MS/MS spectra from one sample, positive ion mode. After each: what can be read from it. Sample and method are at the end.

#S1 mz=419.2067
(107.0857) 22.9 C8H11+;
(119.0855) 20.1 C9H11+;
(131.0857) 26.1 C10H11+;
(145.1013) 30.3 C11H13+;
(159.1171) 20.8 C12H15+;
(173.1327) 63.9 C13H17+;
(187.1481) 20.6 C14H19+;
(233.1538) 100.0 C15H21O2+;
(401.1953) 27.1 C23H29O6+ (H2O lost);
(419.2101) 36.0 precursor
Call: Ion formula C23H31O7+; adduct and structure open. (p = 1.00). Elutes at 7.3 min.

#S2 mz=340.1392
(276.1240) 39.9 C15H18NO4+ (CH2O2 + H2O lost);
(287.1282) 38.2;
(304.1192) 47.6 C16H18NO5+ (2 H2O lost);
(305.1037) 51.0;
(305.1400) 53.1;
(322.1298) 100.0 C16H20NO6+ (H2O lost);
(322.1656) 38.0;
(323.1167) 61.0;
(323.1531) 56.7;
(340.1402) 84.1 precursor
Call: Ion formula C16H22NO7+; adduct and structure open. (p = 1.00). Elutes at 3.6 min.

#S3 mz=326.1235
(262.1067) 42.4 C14H16NO4+ (CH2O2 + H2O lost);
(280.1187) 36.8 C14H18NO5+ (CH2O2 lost);
(290.1032) 43.8 C15H16NO5+ (2 H2O lost);
(291.0959) 50.3;
(291.1279) 37.9;
(308.1137) 100.0 C15H18NO6+ (H2O lost);
(308.1499) 47.3;
(309.1039) 36.9;
(309.1405) 81.4;
(326.1245) 87.8 precursor
Call: Ion formula C15H20NO7+; adduct and structure open. (p = 1.00). Elutes at 3.2 min.

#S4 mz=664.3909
(95.0494) 18.5 C6H7O+;
(101.0599) 19.2 C5H9O2+;
(111.0441) 29.2 C6H7O2+;
(129.0546) 50.9 C6H9O3+;
(147.0655) 39.4 C6H11O4+;
(183.1017) 21.9 C10H15O3+;
(201.1120) 100.0 C10H17O4+;
(212.1282) 20.2 C11H18NO3+;
(329.1588) 28.1 C16H25O7+;
(401.2161) 36.8 C20H33O8+
Call: Ion formula C32H58NO13+; adduct and structure open. (p = 0.96). Elutes at 9.4 min.

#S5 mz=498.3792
(107.0856) 12.2 C8H11+;
(109.1013) 10.9 C8H13+;
(125.0962) 11.7 C8H13O+;
(128.1435) 58.0 C8H18N+;
(154.1228) 28.7 C9H16NO+;
(170.1177) 100.0 C9H16NO2+;
(172.1333) 27.8 C9H18NO2+;
(202.1439) 22.9 C10H20NO3+;
(279.2322) 40.0 C18H31O2+;
(280.2274) 13.8 C17H30NO2+
Call: Likely formula C28H51NO6 ([M+H]+, ion C28H52NO6+). (p = 0.85). Elutes at 10.4 min.

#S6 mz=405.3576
(83.0858) 8.6 C6H11+;
(85.1014) 100.0 C6H13+;
(87.0806) 31.9 C5H11O+;
(89.0600) 9.3;
(97.1014) 20.8 C7H13+;
(99.1170) 7.8 C7H15+;
(103.0755) 52.0 C5H11O2+;
(111.1167) 12.4 C8H15+;
(213.2217) 7.0 C14H29O+;
(271.2634) 21.8 C17H35O2+
Call: Likely formula C23H48O5 ([M+H]+, ion C23H49O5+). Likely class: Organooxygen compounds. (p = 0.98). Elutes at 11.6 min.
Candidates for C23H48O5 [M+H]+, with the chance of each: CCCCCCCCCCCCOCCOCC(C)OCC(C)OCC(C)O (in silico) 17% | other 83%

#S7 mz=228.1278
(91.0325) 2.5 C2H7N2S+;
(96.0557) 3.5 C4H6N3+;
(138.1025) 1.8 C7H12N3+ (C2H6N2S lost);
(158.0497) 1.8;
(186.0809) 57.6 C6H12N5S+ (C3H6 lost);
(228.1280) 100.0 precursor
Call: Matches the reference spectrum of Ametryn. Formula C9H17N5S, ion [M+H]+, structure CCNc1nc(NC(C)C)nc(SC)n1. Elutes at 6.4 min.

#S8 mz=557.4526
(125.0961) 11.2 C8H13O+;
(128.1434) 60.8 C8H18N+;
(154.1227) 18.2 C9H16NO+;
(170.1176) 100.0 C9H16NO2+;
(186.1489) 49.0 C10H20NO2+;
(202.1437) 36.9 C10H20NO3+;
(279.2320) 33.8 C18H31O2+;
(311.2582) 17.3 C19H35O3+;
(312.2534) 13.1 C18H34NO3+;
(512.3945) 34.7 C29H54NO6+ (C2H7N lost)
Call: Ion formula C31H61N2O6+; adduct and structure open. Likely class: Fatty Acyls. (p = 0.98). Elutes at 10.9 min.

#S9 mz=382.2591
(107.0856) 51.4 C8H11+;
(125.0962) 54.4 C8H13O+;
(159.1170) 66.9 C12H15+;
(185.1326) 100.0 C14H17+;
(203.1433) 89.6 C14H19O+;
(297.1848) 96.6 C20H25O2+ (CH11NO3 lost);
(315.1960) 55.1 C20H27O3+ (CH9NO2 lost);
(319.1909) 44.6 C19H27O4+ (C2H9NO lost);
(347.1854) 95.8;
(365.1964) 67.0
Call: Likely formula C21H32O5 ([M+NH4]+, ion C21H36NO5+). (p = 0.95). Elutes at 8.5 min.

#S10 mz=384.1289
(87.0443) 36.4 C4H7O2+;
(97.0286) 32.0 C5H5O2+;
(321.1022) 35.6;
(331.1185) 33.5;
(348.1100) 41.7;
(349.0957) 88.8;
(349.1372) 44.0;
(366.1187) 76.3 C17H20NO8+ (H2O lost);
(367.1030) 100.0 C17H19O9+ (NH3 lost);
(367.1451) 48.9
Call: Ion formula C17H22NO9+; adduct and structure open. (p = 0.90). Elutes at 1.5 min.

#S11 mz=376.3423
(85.1013) 20.1 C6H13+;
(87.0442) 6.7 C4H7O2+;
(89.0599) 100.0;
(131.1068) 17.4 C7H15O2+;
(147.1020) 5.1 C7H15O3+;
(165.1126) 4.6 C7H17O4+;
(257.2475) 12.6 C16H33O2+;
(315.2901) 5.1 C19H39O3+ (C2H7NO lost);
(333.3013) 12.1 C19H41O4+ (C2H5N lost);
(335.2408) 47.2
Call: Ion formula C21H46NO4+; adduct and structure open. This ion alone may not settle the call. (p = 0.91). Elutes at 11.2 min.

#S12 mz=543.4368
(128.1434) 46.5 C8H18N+;
(139.0754) 30.3 C8H11O2+;
(154.1228) 36.0 C9H16NO+;
(156.1021) 80.8 C8H14NO2+;
(174.1126) 52.6 C8H16NO3+;
(186.1490) 100.0 C10H20NO2+;
(188.1282) 56.3 C9H18NO3+;
(279.2321) 52.8 C18H31O2+;
(311.2582) 28.4 C19H35O3+;
(498.3794) 66.3 C28H52NO6+ (C2H7N lost)
Call: Ion formula C30H59N2O6+; adduct and structure open. (p = 0.91). Elutes at 10.8 min.

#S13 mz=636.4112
(95.0493) 5.0 C6H7O+;
(95.0858) 5.1 C7H11+;
(107.0858) 4.7 C8H11+;
(112.1122) 9.2 C7H14N+;
(119.0861) 4.6 C9H11+;
(128.1072) 6.1 C7H14NO+;
(308.2588) 5.5 C19H34NO2+;
(600.3895) 16.8 C35H54NO7+ (2 H2O lost);
(618.4019) 55.1 C35H56NO8+ (H2O lost);
(636.4120) 100.0 precursor
Call: Tentative composition C35H58NO9+. (p = 0.88). Elutes at 7.1 min.

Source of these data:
Source given for the study: environmental samples
Acquired on: Q Exactive
Study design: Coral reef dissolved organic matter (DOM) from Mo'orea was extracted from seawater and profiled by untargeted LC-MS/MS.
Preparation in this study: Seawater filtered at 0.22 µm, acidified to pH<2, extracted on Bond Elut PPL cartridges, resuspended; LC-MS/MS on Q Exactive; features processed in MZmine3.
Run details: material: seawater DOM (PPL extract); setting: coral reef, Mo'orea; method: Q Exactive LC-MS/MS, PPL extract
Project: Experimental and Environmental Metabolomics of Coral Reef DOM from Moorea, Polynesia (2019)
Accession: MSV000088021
